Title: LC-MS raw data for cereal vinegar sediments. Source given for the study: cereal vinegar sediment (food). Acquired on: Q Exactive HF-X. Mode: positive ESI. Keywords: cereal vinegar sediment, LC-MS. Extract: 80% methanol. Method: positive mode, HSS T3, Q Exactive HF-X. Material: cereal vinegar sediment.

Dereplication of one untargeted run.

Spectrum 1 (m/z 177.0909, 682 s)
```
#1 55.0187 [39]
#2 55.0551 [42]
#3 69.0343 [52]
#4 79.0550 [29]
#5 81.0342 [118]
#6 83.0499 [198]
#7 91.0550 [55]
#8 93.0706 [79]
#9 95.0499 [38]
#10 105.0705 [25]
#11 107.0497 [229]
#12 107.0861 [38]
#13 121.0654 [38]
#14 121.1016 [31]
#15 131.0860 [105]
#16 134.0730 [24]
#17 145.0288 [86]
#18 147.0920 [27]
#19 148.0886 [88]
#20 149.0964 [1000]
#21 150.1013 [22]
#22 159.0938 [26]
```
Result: Composition C11H13O2+; not identified further. (p = 0.99).
Fragment ions: 55.0551: C4H7+ loss of C7H6O2 | 69.0343: C4H5O+ loss of C7H8O | 81.0342: C5H5O+ loss of C6H8O | 83.0499: C5H7O+ loss of C6H6O | 91.0550: C7H7+ loss of C4H6O2 | 93.0706: C7H9+ loss of C4H4O2 | 107.0497: C7H7O+ loss of C4H6O | 131.0860: C10H11+ loss of CH2O2 | 149.0964: C10H13O+ loss of CO

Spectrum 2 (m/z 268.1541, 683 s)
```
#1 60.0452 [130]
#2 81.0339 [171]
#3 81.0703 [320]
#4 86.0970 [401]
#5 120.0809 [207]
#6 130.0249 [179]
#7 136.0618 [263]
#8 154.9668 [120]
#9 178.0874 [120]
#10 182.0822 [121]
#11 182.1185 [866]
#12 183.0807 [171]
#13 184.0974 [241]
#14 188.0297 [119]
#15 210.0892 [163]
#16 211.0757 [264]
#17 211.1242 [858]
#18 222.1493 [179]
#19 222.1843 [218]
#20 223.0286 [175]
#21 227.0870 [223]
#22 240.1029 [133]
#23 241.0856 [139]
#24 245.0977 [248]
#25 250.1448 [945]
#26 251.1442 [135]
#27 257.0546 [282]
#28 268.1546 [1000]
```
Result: Composition C14H22NO4+; not identified further. (p = 0.97).
Fragment ions: 60.0452: C2H6NO+ | 81.0339: C5H5O+ loss of C9H17NO3 | 81.0703: C6H9+ loss of C8H13NO4 | 86.0970: C5H12N+ loss of C9H10O4 | 120.0809: C8H10N+ loss of C6H12O4 | 136.0618: C4H10NO4+ loss of C10H12 | 178.0874: C10H12NO2+ loss of C4H10O2 | 182.0822: C9H12NO3+ loss of C5H10O | 182.1185: C10H16NO2+ loss of C4H6O2 | 183.0807: C13H11O+ loss of CH11NO3 | 184.0974: C9H14NO3+ loss of C5H8O | 210.0892: C11H14O4+• | 222.1493: C13H20NO2+ loss of CH2O2 | 250.1448: C14H20NO3+ loss of H2O | 268.1546: C14H22NO4+ (precursor)

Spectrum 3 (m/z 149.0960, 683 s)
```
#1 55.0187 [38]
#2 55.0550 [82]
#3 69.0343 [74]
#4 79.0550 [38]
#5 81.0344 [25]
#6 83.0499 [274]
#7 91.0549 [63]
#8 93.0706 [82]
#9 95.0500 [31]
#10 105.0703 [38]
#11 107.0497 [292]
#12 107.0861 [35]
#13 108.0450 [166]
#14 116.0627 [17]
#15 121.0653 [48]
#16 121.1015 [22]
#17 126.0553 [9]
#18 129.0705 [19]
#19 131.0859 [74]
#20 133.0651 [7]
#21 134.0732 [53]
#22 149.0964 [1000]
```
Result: Composition C10H13O+; not identified further. (p = 1.00).
Fragment ions: 55.0187: C3H3O+ loss of C7H10 | 55.0550: C4H7+ loss of C6H6O | 69.0343: C4H5O+ loss of C6H8 | 79.0550: C6H7+ loss of C4H6O | 81.0344: C5H5O+ loss of C5H8 | 83.0499: C5H7O+ loss of C5H6 | 91.0549: C7H7+ loss of C3H6O | 93.0706: C7H9+ loss of C3H4O | 95.0500: C6H7O+ loss of C4H6 | 105.0703: C8H9+ loss of C2H4O | 107.0497: C7H7O+ loss of C3H6 | 107.0861: C8H11+ loss of C2H2O | 121.0653: C8H9O+ loss of C2H4 | 121.1015: C9H13+ loss of CO | 131.0859: C10H11+ loss of H2O | 134.0732: C9H10O+• | 149.0964: C10H13O+ (precursor)

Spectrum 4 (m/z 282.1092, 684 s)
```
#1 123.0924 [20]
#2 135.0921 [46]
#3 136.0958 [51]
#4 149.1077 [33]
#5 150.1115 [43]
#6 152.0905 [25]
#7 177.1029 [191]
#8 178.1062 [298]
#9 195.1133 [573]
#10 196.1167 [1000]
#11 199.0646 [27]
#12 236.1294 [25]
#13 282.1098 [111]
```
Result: Unknown.

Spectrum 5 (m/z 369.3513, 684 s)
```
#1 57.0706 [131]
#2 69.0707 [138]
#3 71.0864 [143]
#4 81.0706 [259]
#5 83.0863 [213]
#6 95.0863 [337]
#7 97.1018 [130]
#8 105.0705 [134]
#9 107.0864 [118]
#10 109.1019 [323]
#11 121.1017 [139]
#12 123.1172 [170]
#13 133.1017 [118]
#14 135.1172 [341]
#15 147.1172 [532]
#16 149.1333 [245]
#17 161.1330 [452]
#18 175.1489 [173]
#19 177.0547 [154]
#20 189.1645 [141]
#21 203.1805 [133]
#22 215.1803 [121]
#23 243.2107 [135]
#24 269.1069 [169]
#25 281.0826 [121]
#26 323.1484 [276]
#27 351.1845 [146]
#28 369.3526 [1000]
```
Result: Precursor ion composition C27H45+; no structure assigned.
Fragment ions: 57.0706: C4H9+ | 69.0707: C5H9+ | 71.0864: C5H11+ | 81.0706: C6H9+ | 83.0863: C6H11+ | 95.0863: C7H11+ | 97.1018: C7H13+ | 105.0705: C8H9+ | 107.0864: C8H11+ | 109.1019: C8H13+ | 121.1017: C9H13+ | 123.1172: C9H15+ | 133.1017: C10H13+ | 135.1172: C10H15+ | 147.1172: C11H15+ | 149.1333: C11H17+ | 161.1330: C12H17+ | 175.1489: C13H19+ loss of C14H26 | 189.1645: C14H21+ loss of C13H24 | 203.1805: C15H23+ loss of C12H22 | 215.1803: C16H23+ loss of C11H22 | 369.3526: C27H45+ (precursor)

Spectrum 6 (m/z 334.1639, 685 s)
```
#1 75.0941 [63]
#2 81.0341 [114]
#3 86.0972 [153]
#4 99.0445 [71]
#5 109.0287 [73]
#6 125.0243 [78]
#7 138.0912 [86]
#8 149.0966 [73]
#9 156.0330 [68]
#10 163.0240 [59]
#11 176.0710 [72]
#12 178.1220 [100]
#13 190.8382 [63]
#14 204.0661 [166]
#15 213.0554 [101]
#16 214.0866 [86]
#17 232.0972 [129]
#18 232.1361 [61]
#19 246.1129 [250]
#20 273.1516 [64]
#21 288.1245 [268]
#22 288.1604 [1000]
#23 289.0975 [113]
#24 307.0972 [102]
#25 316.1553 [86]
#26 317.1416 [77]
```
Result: Best ion formula, uncertain: C18H24NO5+. (p = 0.59).
Fragment ions: 81.0341: C5H5O+ | 86.0972: C5H12N+ | 99.0445: C5H7O2+ | 109.0287: C6H5O2+ | 125.0243: C6H5O3+ | 138.0912: C8H12NO+ loss of C10H12O4 | 149.0966: C10H13O+ loss of C8H11NO4 | 176.0710: C10H10NO2+ loss of C8H14O3 | 204.0661: C11H10NO3+ loss of C7H14O2 | 214.0866: C13H12NO2+ loss of C5H12O3 | 232.0972: C13H14NO3+ loss of C5H10O2 | 246.1129: C14H16NO3+ loss of C4H8O2 | 288.1245: C16H18NO4+ loss of C2H6O | 288.1604: C17H22NO3+ loss of CH2O2 | 316.1553: C18H22NO4+ loss of H2O

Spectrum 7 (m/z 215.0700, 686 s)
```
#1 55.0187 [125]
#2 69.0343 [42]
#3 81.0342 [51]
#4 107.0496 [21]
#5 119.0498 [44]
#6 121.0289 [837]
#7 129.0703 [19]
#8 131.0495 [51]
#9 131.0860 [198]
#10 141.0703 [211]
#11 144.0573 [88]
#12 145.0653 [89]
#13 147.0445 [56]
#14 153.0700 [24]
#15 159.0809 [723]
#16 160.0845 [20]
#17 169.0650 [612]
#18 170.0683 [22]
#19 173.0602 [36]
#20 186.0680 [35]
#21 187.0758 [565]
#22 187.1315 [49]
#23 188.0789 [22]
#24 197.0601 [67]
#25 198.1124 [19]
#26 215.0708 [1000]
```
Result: C13H11O3+; most likely C13H10O3 as [M+H]+. No structure assigned. (p = 0.97).
Fragment ions: 55.0187: C3H3O+ loss of C10H8O2 | 69.0343: C4H5O+ loss of C9H6O2 | 81.0342: C5H5O+ loss of C8H6O2 | 119.0498: C8H7O+ loss of C5H4O2 | 121.0289: C7H5O2+ loss of C6H6O | 131.0495: C9H7O+ loss of C4H4O2 | 131.0860: C10H11+ loss of C3O3 | 141.0703: C11H9+ loss of C2H2O3 | 144.0573: C10H8O+• | 145.0653: C10H9O+ loss of C3H2O2 | 147.0445: C9H7O2+ loss of C4H4O | 159.0809: C11H11O+ loss of C2O2 | 169.0650: C12H9O+ loss of CH2O2 | 173.0602: C11H9O2+ loss of C2H2O | 187.0758: C12H11O2+ loss of CO | 197.0601: C13H9O2+ loss of H2O | 215.0708: C13H11O3+ (precursor)

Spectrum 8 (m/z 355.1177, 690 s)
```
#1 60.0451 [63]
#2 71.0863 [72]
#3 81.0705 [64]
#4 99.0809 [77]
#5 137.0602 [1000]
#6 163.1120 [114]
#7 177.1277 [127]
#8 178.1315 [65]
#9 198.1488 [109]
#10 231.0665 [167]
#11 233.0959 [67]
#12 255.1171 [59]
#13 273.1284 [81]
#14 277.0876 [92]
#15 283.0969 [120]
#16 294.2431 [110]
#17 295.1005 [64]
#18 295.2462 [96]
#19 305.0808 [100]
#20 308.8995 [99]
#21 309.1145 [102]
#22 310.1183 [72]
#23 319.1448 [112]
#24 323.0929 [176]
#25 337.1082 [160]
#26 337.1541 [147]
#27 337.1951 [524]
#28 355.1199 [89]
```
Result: C20H19O6+; most likely C20H18O6 as [M+H]+. No structure assigned. (p = 0.93).
Fragment ions: 71.0863: C5H11+ | 81.0705: C6H9+ | 99.0809: C6H11O+ | 137.0602: C8H9O2+ | 231.0665: C13H11O4+ loss of C7H8O2 | 277.0876: C18H13O3+ loss of C2H6O3 | 283.0969: C17H15O4+ loss of C3H4O2 | 309.1145: C19H17O4+ loss of CH2O2 | 323.0929: C19H15O5+ loss of CH4O | 337.1082: C20H17O5+ loss of H2O | 355.1199: C20H19O6+ (precursor)

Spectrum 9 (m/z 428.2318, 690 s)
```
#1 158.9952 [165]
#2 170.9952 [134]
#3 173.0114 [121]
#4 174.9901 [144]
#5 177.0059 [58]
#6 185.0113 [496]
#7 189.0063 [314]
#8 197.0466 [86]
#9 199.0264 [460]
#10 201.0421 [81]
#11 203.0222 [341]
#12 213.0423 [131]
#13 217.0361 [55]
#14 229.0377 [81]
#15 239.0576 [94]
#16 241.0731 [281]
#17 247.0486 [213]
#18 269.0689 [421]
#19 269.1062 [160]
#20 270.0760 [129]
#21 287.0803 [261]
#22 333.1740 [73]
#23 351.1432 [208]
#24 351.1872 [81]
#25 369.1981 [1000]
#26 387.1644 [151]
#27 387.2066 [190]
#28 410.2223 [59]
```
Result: No confident match or formula.

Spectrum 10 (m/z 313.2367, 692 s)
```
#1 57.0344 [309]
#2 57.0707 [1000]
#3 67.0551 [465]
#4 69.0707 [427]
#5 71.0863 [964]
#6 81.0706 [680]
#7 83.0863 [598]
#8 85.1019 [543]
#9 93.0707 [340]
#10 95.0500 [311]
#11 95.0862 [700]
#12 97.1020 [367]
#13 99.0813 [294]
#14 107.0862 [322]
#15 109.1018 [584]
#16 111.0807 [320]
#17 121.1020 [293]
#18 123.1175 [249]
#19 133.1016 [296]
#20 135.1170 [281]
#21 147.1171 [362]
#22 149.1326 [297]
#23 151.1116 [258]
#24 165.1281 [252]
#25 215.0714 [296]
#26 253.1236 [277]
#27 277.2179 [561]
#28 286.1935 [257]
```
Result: Composition C18H33O4+; not identified further. (p = 1.00).
Fragment ions: 57.0344: C3H5O+ | 57.0707: C4H9+ | 67.0551: C5H7+ | 69.0707: C5H9+ | 71.0863: C5H11+ | 81.0706: C6H9+ | 83.0863: C6H11+ | 85.1019: C6H13+ | 93.0707: C7H9+ | 95.0500: C6H7O+ | 95.0862: C7H11+ | 97.1020: C7H13+ | 99.0813: C6H11O+ | 107.0862: C8H11+ | 109.1018: C8H13+ | 111.0807: C7H11O+ | 121.1020: C9H13+ loss of C9H20O4 | 123.1175: C9H15+ loss of C9H18O4 | 133.1016: C10H13+ loss of C8H20O4 | 135.1170: C10H15+ loss of C8H18O4 | 147.1171: C11H15+ loss of C7H18O4 | 149.1326: C11H17+ loss of C7H16O4 | 151.1116: C10H15O+ loss of C8H18O3 | 165.1281: C11H17O+ loss of C7H16O3 | 277.2179: C18H29O2+ loss of 2 H2O

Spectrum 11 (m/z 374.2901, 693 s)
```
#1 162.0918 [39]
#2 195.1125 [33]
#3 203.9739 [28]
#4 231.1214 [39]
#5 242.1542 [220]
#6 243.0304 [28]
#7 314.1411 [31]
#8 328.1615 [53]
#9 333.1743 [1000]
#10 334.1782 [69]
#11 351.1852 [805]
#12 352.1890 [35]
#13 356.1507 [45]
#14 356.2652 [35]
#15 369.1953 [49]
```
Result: Unknown.

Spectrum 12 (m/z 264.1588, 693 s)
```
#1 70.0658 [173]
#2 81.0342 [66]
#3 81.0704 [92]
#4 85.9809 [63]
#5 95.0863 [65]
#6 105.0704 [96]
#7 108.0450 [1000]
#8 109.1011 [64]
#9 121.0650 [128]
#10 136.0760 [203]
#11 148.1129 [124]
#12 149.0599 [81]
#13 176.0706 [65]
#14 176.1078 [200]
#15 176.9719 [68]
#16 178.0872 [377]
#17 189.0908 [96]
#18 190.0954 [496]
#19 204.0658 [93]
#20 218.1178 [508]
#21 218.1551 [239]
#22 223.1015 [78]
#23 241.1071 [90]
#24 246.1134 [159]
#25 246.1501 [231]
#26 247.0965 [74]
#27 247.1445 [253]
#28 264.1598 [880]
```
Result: C15H22NO3+; most likely C15H21NO3 as [M+H]+. No structure assigned. (p = 0.94).
Fragment ions: 70.0658: C4H8N+ loss of C11H14O3 | 81.0342: C5H5O+ loss of C10H17NO2 | 81.0704: C6H9+ loss of C9H13NO3 | 95.0863: C7H11+ loss of C8H11NO3 | 105.0704: C8H9+ loss of C7H13NO3 | 108.0450: C6H6NO+ loss of C9H16O2 | 109.1011: C8H13+ loss of C7H9NO3 | 121.0650: C8H9O+ loss of C7H13NO2 | 136.0760: C8H10NO+ loss of C7H12O2 | 148.1129: C10H14N+ loss of C5H8O3 | 149.0599: C9H9O2+ loss of C6H13NO | 176.0706: C10H10NO2+ loss of C5H12O | 176.1078: C11H14NO+ loss of C4H8O2 | 178.0872: C10H12NO2+ loss of C5H10O | 218.1178: C13H16NO2+ loss of C2H6O | 218.1551: C14H20NO+ loss of CH2O2 | 246.1501: C15H20NO2+ loss of H2O | 264.1598: C15H22NO3+ (precursor)

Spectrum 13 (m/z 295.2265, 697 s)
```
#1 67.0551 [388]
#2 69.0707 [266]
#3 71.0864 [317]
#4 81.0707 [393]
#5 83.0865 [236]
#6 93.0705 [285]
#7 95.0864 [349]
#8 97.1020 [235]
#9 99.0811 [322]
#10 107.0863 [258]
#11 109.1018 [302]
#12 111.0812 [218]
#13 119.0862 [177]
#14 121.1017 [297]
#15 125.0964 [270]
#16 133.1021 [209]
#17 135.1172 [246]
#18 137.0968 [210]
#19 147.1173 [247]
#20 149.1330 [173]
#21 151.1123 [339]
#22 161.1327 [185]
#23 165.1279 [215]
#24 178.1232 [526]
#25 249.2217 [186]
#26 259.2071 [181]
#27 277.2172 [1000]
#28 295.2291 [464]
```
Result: C18H31O3+; most likely C18H30O3 as [M+H]+. No structure assigned. (p = 1.00).
Fragment ions: 67.0551: C5H7+ | 69.0707: C5H9+ | 71.0864: C5H11+ | 81.0707: C6H9+ | 83.0865: C6H11+ | 93.0705: C7H9+ | 95.0864: C7H11+ | 97.1020: C7H13+ loss of C11H18O3 | 99.0811: C6H11O+ loss of C12H20O2 | 107.0863: C8H11+ loss of C10H20O3 | 109.1018: C8H13+ loss of C10H18O3 | 111.0812: C7H11O+ loss of C11H20O2 | 119.0862: C9H11+ loss of C9H20O3 | 121.1017: C9H13+ loss of C9H18O3 | 125.0964: C8H13O+ loss of C10H18O2 | 133.1021: C10H13+ loss of C8H18O3 | 135.1172: C10H15+ loss of C8H16O3 | 137.0968: C9H13O+ loss of C9H18O2 | 147.1173: C11H15+ loss of C7H16O3 | 149.1330: C11H17+ loss of C7H14O3 | 151.1123: C10H15O+ loss of C8H16O2 | 161.1327: C12H17+ loss of C6H14O3 | 165.1279: C11H17O+ loss of C7H14O2 | 249.2217: C17H29O+ loss of CH2O2 | 259.2071: C18H27O+ loss of 2 H2O | 277.2172: C18H29O2+ loss of H2O | 295.2291: C18H31O3+ (precursor)

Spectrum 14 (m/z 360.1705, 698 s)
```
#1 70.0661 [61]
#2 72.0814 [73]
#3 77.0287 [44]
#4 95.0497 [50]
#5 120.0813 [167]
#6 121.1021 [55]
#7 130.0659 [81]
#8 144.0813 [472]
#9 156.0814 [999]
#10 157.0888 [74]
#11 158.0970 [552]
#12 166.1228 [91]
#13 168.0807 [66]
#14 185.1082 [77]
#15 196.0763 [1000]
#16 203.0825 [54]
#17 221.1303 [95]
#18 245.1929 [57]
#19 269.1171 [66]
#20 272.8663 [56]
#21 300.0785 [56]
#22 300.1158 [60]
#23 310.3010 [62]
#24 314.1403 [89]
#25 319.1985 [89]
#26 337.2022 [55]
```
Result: C22H22N3O2+; most likely C22H21N3O2 as [M+H]+. No structure assigned. (p = 0.98).
Fragment ions: 70.0661: C4H8N+ | 72.0814: C4H10N+ | 95.0497: C6H7O+ | 120.0813: C8H10N+ | 121.1021: C9H13+ | 130.0659: C9H8N+ | 144.0813: C10H10N+ | 156.0814: C11H10N+ | 158.0970: C11H12N+ | 166.1228: C10H16NO+ loss of C12H6N2O | 168.0807: C12H10N+ loss of C10H12N2O2 | 185.1082: C12H13N2+ loss of C10H9NO2 | 196.0763: C13H10NO+ loss of C9H12N2O | 203.0825: C11H11N2O2+ loss of C11H11N | 221.1303: C12H17N2O2+ loss of C10H5N
Possible structures for C22H21N3O2 [M+H]+ (probability): Penicimine A, CC1c2[nH]c3ccccc3c2CC2C(=O)NC(Cc3ccccc3)C(=O)N21 0.46 | not listed 0.54

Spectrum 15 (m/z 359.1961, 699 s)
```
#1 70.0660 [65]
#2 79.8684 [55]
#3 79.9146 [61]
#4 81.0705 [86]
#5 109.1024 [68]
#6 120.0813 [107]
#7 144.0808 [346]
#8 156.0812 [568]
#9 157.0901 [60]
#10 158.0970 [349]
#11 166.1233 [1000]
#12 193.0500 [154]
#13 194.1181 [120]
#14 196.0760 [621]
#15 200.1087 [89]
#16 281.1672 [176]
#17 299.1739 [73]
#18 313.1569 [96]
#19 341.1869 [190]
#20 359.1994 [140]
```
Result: C20H27N2O4+; most likely C20H26N2O4 as [M+H]+. No structure assigned. (p = 0.73).
Fragment ions: 70.0660: C4H8N+ | 81.0705: C6H9+ | 109.1024: C8H13+ | 120.0813: C8H10N+ | 144.0808: C10H10N+ | 156.0812: C11H10N+ | 158.0970: C11H12N+ | 166.1233: C10H16NO+ loss of C10H11NO3 | 193.0500: C10H9O4+ loss of C10H18N2 | 194.1181: C11H16NO2+ loss of C9H11NO2 | 196.0760: C13H10NO+ loss of C7H17NO3 | 200.1087: C13H14NO+ loss of C7H13NO3 | 313.1569: C18H21N2O3+ loss of C2H6O | 341.1869: C20H25N2O3+ loss of H2O | 359.1994: C20H27N2O4+ (precursor)
Possible structures for C20H26N2O4 [M+H]+ (probability): O=C(CN1CC2(CCCCC2)CC1=O)NC(Cc1ccccc1)C(=O)O (in silico) 0.11 | Binospirone, O=C1CC2(CCCC2)CC(=O)N1CCNCC1COc2ccccc2O1 0.04 | not listed 0.85

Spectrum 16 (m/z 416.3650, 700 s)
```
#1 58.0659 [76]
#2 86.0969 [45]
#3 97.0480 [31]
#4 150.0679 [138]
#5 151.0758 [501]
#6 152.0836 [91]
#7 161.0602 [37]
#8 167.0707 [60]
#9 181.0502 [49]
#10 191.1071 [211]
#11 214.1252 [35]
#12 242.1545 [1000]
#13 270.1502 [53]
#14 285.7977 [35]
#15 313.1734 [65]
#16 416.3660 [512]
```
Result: Unassigned.

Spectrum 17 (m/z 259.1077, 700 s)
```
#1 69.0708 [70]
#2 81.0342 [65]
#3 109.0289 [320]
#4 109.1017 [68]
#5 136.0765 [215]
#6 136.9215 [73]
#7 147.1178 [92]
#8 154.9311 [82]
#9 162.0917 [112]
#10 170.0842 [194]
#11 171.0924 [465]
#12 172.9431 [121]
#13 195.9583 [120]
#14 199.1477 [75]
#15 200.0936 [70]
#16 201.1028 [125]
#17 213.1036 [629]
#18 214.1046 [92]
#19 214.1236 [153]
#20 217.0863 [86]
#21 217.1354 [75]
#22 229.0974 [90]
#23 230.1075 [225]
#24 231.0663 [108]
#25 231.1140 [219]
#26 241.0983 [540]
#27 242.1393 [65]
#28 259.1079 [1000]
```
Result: Composition C14H15N2O3+; not identified further. (p = 0.99).
Fragment ions: 69.0708: C5H9+ loss of C9H6N2O3 | 81.0342: C5H5O+ loss of C9H10N2O2 | 109.0289: C6H5O2+ loss of C8H10N2O | 136.0765: C8H10NO+ loss of C6H5NO2 | 147.1178: C11H15+ loss of C3N2O3 | 162.0917: C10H12NO+ loss of C4H3NO2 | 170.0842: C11H10N2+• | 171.0924: C11H11N2+ loss of C3H4O3 | 201.1028: C12H13N2O+ loss of C2H2O2 | 213.1036: C13H13N2O+ loss of CH2O2 | 217.0863: C13H13O3+ loss of CH2N2 | 229.0974: C13H13N2O2+ loss of CH2O | 231.1140: C13H15N2O2+ loss of CO | 241.0983: C14H13N2O2+ loss of H2O | 259.1079: C14H15N2O3+ (precursor)

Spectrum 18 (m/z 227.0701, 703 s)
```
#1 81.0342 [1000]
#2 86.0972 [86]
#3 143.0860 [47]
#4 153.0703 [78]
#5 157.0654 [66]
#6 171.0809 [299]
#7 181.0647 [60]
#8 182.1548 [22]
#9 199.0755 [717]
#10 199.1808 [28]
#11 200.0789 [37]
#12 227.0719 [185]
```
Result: Composition C14H11O3+; not identified further. (p = 1.00).
Fragment ions: 81.0342: C5H5O+ loss of C9H6O2 | 143.0860: C11H11+ loss of C3O3 | 153.0703: C12H9+ loss of C2H2O3 | 157.0654: C11H9O+ loss of C3H2O2 | 171.0809: C12H11O+ loss of C2O2 | 181.0647: C13H9O+ loss of CH2O2 | 199.0755: C13H11O2+ loss of CO | 227.0719: C14H11O3+ (precursor)

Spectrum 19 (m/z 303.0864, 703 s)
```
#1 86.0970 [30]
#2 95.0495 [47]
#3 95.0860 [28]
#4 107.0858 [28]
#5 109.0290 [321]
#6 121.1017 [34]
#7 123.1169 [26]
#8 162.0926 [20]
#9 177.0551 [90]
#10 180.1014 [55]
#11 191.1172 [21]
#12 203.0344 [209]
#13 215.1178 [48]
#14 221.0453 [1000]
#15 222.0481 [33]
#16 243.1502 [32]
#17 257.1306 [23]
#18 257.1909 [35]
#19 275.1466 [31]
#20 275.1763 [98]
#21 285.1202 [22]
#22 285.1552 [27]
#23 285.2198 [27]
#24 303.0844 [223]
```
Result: C16H15O6+; most likely C16H14O6 as [M+H]+. No structure assigned. (p = 0.76).
Fragment ions: 95.0495: C6H7O+ | 109.0290: C6H5O2+ loss of C10H10O4 | 177.0551: C10H9O3+ loss of C6H6O3 | 203.0344: C11H7O4+ loss of C5H8O2 | 221.0453: C11H9O5+ loss of C5H6O | 303.0844: C16H15O6+ (precursor)

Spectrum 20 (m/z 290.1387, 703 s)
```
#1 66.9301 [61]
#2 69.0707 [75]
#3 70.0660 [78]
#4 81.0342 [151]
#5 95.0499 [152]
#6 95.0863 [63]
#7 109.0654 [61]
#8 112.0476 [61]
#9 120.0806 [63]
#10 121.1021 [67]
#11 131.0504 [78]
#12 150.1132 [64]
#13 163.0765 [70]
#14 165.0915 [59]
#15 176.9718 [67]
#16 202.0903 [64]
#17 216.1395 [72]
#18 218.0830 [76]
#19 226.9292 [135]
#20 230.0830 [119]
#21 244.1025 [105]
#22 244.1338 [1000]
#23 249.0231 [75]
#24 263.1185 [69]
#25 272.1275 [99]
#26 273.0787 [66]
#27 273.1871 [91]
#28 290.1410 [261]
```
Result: Composition C16H20NO4+; not identified further. (p = 0.99).
Fragment ions: 69.0707: C5H9+ | 70.0660: C4H8N+ | 81.0342: C5H5O+ | 95.0499: C6H7O+ loss of C10H13NO3 | 95.0863: C7H11+ loss of C9H9NO4 | 109.0654: C7H9O+ loss of C9H11NO3 | 120.0806: C8H10N+ loss of C8H10O4 | 121.1021: C9H13+ loss of C7H7NO4 | 131.0504: C9H7O+ loss of C7H13NO3 | 163.0765: C10H11O2+ loss of C6H9NO2 | 165.0915: C10H13O2+ loss of C6H7NO2 | 216.1395: C14H18NO+ loss of C2H2O3 | 218.0830: C12H12NO3+ loss of C4H8O | 230.0830: C13H12NO3+ loss of C3H8O | 244.1338: C15H18NO2+ loss of CH2O2 | 290.1410: C16H20NO4+ (precursor)

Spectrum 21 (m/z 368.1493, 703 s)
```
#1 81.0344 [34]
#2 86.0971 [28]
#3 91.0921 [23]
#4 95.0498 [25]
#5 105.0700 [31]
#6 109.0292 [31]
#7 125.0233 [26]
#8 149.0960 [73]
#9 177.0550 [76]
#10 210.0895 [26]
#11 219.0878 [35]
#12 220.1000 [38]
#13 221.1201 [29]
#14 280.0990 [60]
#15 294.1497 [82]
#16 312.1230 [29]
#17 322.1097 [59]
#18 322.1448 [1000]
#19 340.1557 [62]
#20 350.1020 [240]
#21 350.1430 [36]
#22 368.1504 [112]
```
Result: Composition C21H22NO5+; not identified further. (p = 0.95).
Fragment ions: 149.0960: C10H13O+ | 177.0550: C10H9O3+ loss of C11H13NO2 | 280.0990: C17H14NO3+ loss of C4H8O2 | 294.1497: C19H20NO2+ loss of C2H2O3 | 322.1097: C19H16NO4+ loss of C2H6O | 322.1448: C20H20NO3+ loss of CH2O2 | 340.1557: C20H22NO4+ loss of CO | 368.1504: C21H22NO5+ (precursor)

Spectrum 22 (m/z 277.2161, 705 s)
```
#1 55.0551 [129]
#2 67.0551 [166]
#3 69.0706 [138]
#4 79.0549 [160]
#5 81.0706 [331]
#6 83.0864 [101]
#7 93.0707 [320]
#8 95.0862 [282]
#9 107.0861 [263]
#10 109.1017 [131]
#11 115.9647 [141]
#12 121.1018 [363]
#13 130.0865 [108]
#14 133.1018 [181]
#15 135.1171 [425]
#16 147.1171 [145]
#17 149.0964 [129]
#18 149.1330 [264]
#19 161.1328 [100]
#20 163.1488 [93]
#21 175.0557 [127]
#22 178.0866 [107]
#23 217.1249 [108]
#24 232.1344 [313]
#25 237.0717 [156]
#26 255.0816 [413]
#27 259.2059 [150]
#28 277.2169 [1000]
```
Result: Composition C18H29O2+; not identified further. (p = 1.00).
Fragment ions: 55.0551: C4H7+ | 67.0551: C5H7+ | 69.0706: C5H9+ | 79.0549: C6H7+ loss of C12H22O2 | 81.0706: C6H9+ loss of C12H20O2 | 83.0864: C6H11+ loss of C12H18O2 | 93.0707: C7H9+ loss of C11H20O2 | 95.0862: C7H11+ loss of C11H18O2 | 107.0861: C8H11+ loss of C10H18O2 | 109.1017: C8H13+ loss of C10H16O2 | 121.1018: C9H13+ loss of C9H16O2 | 133.1018: C10H13+ loss of C8H16O2 | 135.1171: C10H15+ loss of C8H14O2 | 147.1171: C11H15+ loss of C7H14O2 | 149.0964: C10H13O+ loss of C8H16O | 149.1330: C11H17+ loss of C7H12O2 | 161.1328: C12H17+ loss of C6H12O2 | 163.1488: C12H19+ loss of C6H10O2 | 259.2059: C18H27O+ loss of H2O | 277.2169: C18H29O2+ (precursor)
